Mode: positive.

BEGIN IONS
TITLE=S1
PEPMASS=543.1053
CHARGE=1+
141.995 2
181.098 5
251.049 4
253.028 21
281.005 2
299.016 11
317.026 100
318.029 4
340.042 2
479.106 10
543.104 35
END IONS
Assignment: Best formula C18H16F2N8O10 as [M+H]+; not identified further. Eluted at 0.9 min.
Fragment ions: 181.098 C9H13N2O2+ | 479.106 C17H17N7O10+• | 543.104 C18H17F2N8O10+ (precursor)

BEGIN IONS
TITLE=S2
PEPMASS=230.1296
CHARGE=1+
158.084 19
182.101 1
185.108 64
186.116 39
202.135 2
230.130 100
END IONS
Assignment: Likely formula C13H15N3O ([M+H]+, ion C13H16N3O+). (p = 0.73). Eluted at 0.9 min.
Fragment ions: 158.084 C10H10N2+• | 185.108 C12H13N2+ | 186.116 C12H14N2+• | 230.130 C13H16N3O+ (precursor)

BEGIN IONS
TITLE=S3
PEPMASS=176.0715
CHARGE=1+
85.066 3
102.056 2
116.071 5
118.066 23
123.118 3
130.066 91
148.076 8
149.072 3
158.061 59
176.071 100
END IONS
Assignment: Likely formula C10H9NO2 ([M+H]+, ion C10H10NO2+). (p = 0.93). Eluted at 0.9 min.
Fragment ions: 118.066 C8H8N+ | 130.066 C9H8N+ | 148.076 C9H10NO+ | 158.061 C10H8NO+ | 176.071 C10H10NO2+ (precursor)

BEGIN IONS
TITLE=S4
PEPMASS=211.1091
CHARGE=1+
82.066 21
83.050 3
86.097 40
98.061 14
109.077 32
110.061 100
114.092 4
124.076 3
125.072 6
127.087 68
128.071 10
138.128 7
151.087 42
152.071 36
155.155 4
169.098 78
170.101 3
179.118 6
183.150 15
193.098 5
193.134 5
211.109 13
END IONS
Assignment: Composition C10H15N2O3+; not identified further. (p = 0.99). Eluted at 1.0 min.
Fragment ions: 82.066 C5H8N+ | 86.097 C5H12N+ | 98.061 C5H8NO+ | 109.077 C6H9N2+ | 110.061 C6H8NO+ | 114.092 C6H12NO+ | 125.072 C6H9N2O+ | 127.087 C6H11N2O+ | 128.071 C6H10NO2+ | 151.087 C8H11N2O+ | 152.071 C8H10NO2+ | 169.098 C8H13N2O2+ | 193.098 C10H13N2O2+ | 211.109 C10H15N2O3+ (precursor)

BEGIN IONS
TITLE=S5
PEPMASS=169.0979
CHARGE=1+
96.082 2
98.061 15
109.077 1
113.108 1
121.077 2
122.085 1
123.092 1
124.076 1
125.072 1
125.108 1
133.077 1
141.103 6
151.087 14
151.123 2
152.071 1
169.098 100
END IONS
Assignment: Composition C8H13N2O2+; not identified further. (p = 1.00). Eluted at 1.0 min.
Fragment ions: 96.082 C6H10N+ | 98.061 C5H8NO+ | 109.077 C6H9N2+ | 113.108 C6H13N2+ | 121.077 C7H9N2+ | 123.092 C7H11N2+ | 124.076 C7H10NO+ | 125.072 C6H9N2O+ | 125.108 C7H13N2+ | 133.077 C8H9N2+ | 141.103 C7H13N2O+ | 151.087 C8H11N2O+ | 152.071 C8H10NO2+ | 169.098 C8H13N2O2+ (precursor)

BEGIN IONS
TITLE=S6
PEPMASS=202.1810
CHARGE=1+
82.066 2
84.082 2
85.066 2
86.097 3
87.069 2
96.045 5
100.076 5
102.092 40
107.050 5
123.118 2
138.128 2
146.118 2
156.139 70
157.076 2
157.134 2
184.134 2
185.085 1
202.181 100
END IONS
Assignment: Likely formula C11H23NO2 ([M+H]+, ion C11H24NO2+). (p = 0.93). Eluted at 1.0 min.
Fragment ions: 86.097 C5H12N+ | 100.076 C5H10NO+ | 102.092 C5H12NO+ | 156.139 C9H18NO+ | 202.181 C11H24NO2+ (precursor)
Structure candidates for C11H23NO2 [M+H]+, most likely first: 4-Hydroxy-1-(2-hydroxyethyl)-2,2,6,6-tetramethylpiperidine, CC1(C)CC(O)CC(C)(C)N1CCO: 11% | none of these: 89%

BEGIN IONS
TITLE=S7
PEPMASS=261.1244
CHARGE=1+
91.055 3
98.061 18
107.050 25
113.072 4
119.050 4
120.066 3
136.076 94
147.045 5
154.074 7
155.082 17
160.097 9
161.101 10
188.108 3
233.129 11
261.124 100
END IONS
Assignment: Level 3: C14H16N2O3 | [M+H]+ | cyclo(tyrosyl-prolyl) or isomer | O=C1C(Cc2ccc(O)cc2)N=C(O)C2CCCN12. Eluted at 1.0 min.
Fragment ions: 98.061 C5H8NO+ | 107.050 C7H7O+ | 113.072 C5H9N2O+ | 119.050 C8H7O+ | 136.076 C8H10NO+ | 147.045 C9H7O2+ | 155.082 C7H11N2O2+ | 188.108 C12H14NO+ | 233.129 C13H17N2O2+ | 261.124 C14H17N2O3+ (precursor)

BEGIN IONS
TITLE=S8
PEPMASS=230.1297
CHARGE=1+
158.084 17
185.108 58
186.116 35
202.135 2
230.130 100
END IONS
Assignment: Likely formula C13H15N3O ([M+H]+, ion C13H16N3O+). (p = 0.73). Eluted at 1.0 min.
Fragment ions: 158.084 C10H10N2+• | 185.108 C12H13N2+ | 186.116 C12H14N2+• | 230.130 C13H16N3O+ (precursor)

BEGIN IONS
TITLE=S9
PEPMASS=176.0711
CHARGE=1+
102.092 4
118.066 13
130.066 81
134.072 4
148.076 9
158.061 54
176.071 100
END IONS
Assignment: Likely formula C10H9NO2 ([M+H]+, ion C10H10NO2+). (p = 0.94). Eluted at 1.1 min.
Fragment ions: 118.066 C8H8N+ | 130.066 C9H8N+ | 148.076 C9H10NO+ | 158.061 C10H8NO+ | 176.071 C10H10NO2+ (precursor)

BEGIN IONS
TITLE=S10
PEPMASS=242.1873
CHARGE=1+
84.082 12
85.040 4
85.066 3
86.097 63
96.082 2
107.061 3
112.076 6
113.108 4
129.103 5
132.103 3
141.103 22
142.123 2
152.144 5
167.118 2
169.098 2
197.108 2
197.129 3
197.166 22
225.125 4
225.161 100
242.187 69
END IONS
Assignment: Likely formula C12H23N3O2 ([M+H]+, ion C12H24N3O2+). (p = 0.72). Eluted at 1.1 min.
Fragment ions: 84.082 C5H10N+ | 85.040 C3H5N2O+ | 86.097 C5H12N+ | 112.076 C6H10NO+ | 129.103 C6H13N2O+ | 141.103 C7H13N2O+ | 152.144 C10H18N+ | 197.166 C11H21N2O+ | 225.161 C12H21N2O2+ | 242.187 C12H24N3O2+ (precursor)
Structure candidates for C12H23N3O2 [M+H]+, most likely first: 3-(4-aminobutyl)-6-(2-methylpropyl)piperazine-2,5-dione, CC(C)CC1NC(=O)C(CCCCN)NC1=O: 40% | 3-(4-aminobutyl)-6-[(2S)-butan-2-yl]piperazine-2,5-dione, CCC(C)C1NC(=O)C(CCCCN)NC1=O (in silico): 10% | none of these: 50%

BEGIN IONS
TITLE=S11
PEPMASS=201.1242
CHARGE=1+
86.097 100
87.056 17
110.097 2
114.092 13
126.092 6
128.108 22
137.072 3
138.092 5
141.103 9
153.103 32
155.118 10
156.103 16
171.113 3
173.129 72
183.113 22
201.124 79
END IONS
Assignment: Composition C9H17N2O3+; not identified further. Likely class: Carboxylic acids and derivatives. (p = 1.00). Eluted at 1.2 min.
Fragment ions: 86.097 C5H12N+ | 87.056 C3H7N2O+ | 114.092 C6H12NO+ | 126.092 C7H12NO+ | 128.108 C7H14NO+ | 138.092 C8H12NO+ | 141.103 C7H13N2O+ | 153.103 C8H13N2O+ | 155.118 C8H15N2O+ | 156.103 C8H14NO2+ | 173.129 C8H17N2O2+ | 183.113 C9H15N2O2+ | 201.124 C9H17N2O3+ (precursor)

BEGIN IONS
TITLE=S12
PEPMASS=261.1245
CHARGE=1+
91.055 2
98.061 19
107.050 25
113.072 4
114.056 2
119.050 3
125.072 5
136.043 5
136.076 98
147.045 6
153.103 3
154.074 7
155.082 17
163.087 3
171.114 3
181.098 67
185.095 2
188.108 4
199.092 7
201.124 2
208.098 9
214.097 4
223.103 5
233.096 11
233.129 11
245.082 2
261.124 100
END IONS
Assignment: Composition C14H17N2O3+; not identified further. (p = 1.00). Eluted at 1.2 min.
Fragment ions: 98.061 C5H8NO+ | 107.050 C7H7O+ | 113.072 C5H9N2O+ | 125.072 C6H9N2O+ | 136.076 C8H10NO+ | 147.045 C9H7O2+ | 155.082 C7H11N2O2+ | 181.098 C9H13N2O2+ | 208.098 C11H14NO3+ | 233.129 C13H17N2O2+ | 261.124 C14H17N2O3+ (precursor)

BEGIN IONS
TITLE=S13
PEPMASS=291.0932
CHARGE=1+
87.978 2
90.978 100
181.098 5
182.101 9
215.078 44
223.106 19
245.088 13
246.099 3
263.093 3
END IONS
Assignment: No annotation. Eluted at 1.2 min.

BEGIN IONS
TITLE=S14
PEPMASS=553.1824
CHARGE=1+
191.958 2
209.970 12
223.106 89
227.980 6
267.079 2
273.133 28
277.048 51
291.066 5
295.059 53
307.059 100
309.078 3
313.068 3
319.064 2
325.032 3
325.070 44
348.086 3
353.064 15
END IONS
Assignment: No annotation. Eluted at 1.2 min.

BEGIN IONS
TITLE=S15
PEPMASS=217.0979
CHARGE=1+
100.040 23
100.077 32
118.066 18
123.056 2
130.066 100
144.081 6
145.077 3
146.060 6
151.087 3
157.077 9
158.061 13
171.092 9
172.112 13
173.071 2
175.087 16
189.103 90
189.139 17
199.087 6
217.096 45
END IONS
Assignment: Composition C12H13N2O2+; not identified further. (p = 0.99). Eluted at 1.2 min.
Fragment ions: 100.040 C4H6NO2+ | 118.066 C8H8N+ | 130.066 C9H8N+ | 144.081 C10H10N+ | 146.060 C9H8NO+ | 157.077 C10H9N2+ | 158.061 C10H8NO+ | 171.092 C11H11N2+ | 175.087 C10H11N2O+ | 189.103 C11H13N2O+ | 217.096 C12H13N2O2+ (precursor)

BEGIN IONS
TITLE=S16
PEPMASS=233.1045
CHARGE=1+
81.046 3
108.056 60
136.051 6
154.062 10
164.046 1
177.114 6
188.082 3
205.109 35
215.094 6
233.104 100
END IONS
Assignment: Likely formula C11H12N4O2 ([M+H]+, ion C11H13N4O2+). Likely class: Carboxylic acids and derivatives. (p = 0.99). Eluted at 1.3 min.
Fragment ions: 81.046 C4H5N2+ | 108.056 C5H6N3+ | 136.051 C6H6N3O+ | 154.062 C6H8N3O2+ | 188.082 C10H10N3O+ | 205.109 C10H13N4O+ | 215.094 C11H11N4O+ | 233.104 C11H13N4O2+ (precursor)
Structure candidates for C11H12N4O2 [M+H]+, most likely first: O=C1C(=Cc2cnc[nH]2)N=C(O)C2CCCN12 (in silico): 21% | none of these: 79%

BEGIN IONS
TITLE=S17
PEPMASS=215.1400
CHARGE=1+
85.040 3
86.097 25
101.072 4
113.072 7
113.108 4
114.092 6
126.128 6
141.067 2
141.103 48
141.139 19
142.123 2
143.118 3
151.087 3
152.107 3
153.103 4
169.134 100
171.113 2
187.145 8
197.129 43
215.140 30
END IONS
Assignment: Likely formula C10H18N2O3 ([M+H]+, ion C10H19N2O3+). (p = 0.97). Eluted at 1.3 min.
Fragment ions: 86.097 C5H12N+ | 113.072 C5H9N2O+ | 114.092 C6H12NO+ | 126.128 C8H16N+ | 141.103 C7H13N2O+ | 141.139 C8H17N2+ | 169.134 C9H17N2O+ | 187.145 C9H19N2O2+ | 197.129 C10H17N2O2+ | 215.140 C10H19N2O3+ (precursor)
Structure candidates for C10H18N2O3 [M+H]+, most likely first: CC(C)CC1NC(=O)C(C(C)O)NC1=O: 23% | 3-butan-2-yl-6-(1-hydroxyethyl)piperazine-2,5-dione, CCC(C)C1NC(=O)C(C(C)O)NC1=O (in silico): 10% | CC(C)CC1NC(C(C)C(=O)O)NC1=O: 3% | none of these: 64%

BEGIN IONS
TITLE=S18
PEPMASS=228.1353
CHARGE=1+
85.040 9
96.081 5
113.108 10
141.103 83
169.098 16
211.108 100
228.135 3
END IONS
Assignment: Composition C10H18N3O3+; not identified further. (p = 1.00). Eluted at 1.3 min.
Fragment ions: 85.040 C3H5N2O+ | 96.081 C6H10N+ | 113.108 C6H13N2+ | 141.103 C7H13N2O+ | 169.098 C8H13N2O2+ | 211.108 C10H15N2O3+ | 228.135 C10H18N3O3+ (precursor)

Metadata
The study covers: Epicoccum, Bacillus
Instrument: Q Exactive
Preparation in this study: Crude extracts of 1 L cultures grown for 1 week; analysed on a Q Exactive mass spectrometer.
Time: 1 week
Material: crude extract of culture
Project: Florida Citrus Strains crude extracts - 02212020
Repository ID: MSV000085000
